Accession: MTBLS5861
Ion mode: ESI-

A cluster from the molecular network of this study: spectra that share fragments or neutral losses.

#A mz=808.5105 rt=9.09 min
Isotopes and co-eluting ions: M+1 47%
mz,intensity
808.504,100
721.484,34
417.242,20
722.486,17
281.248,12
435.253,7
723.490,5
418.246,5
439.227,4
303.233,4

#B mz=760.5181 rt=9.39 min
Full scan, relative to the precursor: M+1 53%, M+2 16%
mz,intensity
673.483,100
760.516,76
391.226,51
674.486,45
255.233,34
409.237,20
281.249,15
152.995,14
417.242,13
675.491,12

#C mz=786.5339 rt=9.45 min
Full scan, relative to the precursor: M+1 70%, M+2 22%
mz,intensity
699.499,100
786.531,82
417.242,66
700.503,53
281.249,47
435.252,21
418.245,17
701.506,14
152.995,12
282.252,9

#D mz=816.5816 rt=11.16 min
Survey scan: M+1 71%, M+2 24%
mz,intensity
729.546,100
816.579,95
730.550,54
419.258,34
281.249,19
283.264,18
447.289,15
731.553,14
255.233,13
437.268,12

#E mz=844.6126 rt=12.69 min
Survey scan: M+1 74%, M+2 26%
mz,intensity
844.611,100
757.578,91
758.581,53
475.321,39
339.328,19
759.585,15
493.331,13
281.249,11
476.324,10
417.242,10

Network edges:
C vs B: delta m/z 26.016, +C2H2
E vs B: delta m/z 84.095, +C6H12
D vs B: delta m/z 56.063, +C4H8
A vs B: delta m/z 47.992, +C4

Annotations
C: Fragments are those of a phosphatidylserine. Mass fits PS 18:1_18:1, C42H78NO10P, as [M-H]-.
B: Level 3: PS 16:0_18:1 | C40H76NO10P | [M-H]-.
E: Peaks explained: 493.331 C25H50O7P-, 475.321 C25H48O6P-, 339.328 C22H43O2-, 281.249 C18H33O2-. Fragments are those of a phosphatidylserine. Mass fits PS 18:1_22:0, C46H88NO10P, as [M-H]-.
D: Ion C44H83NO10P-, likely [M-H]- of C44H84NO10P; structure open. Class: Glycerophospholipids.
A: C44H76NO10P, [M-H]-: PS 18:1_20:4 or an isomer (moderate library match). (phosphatidylserine)
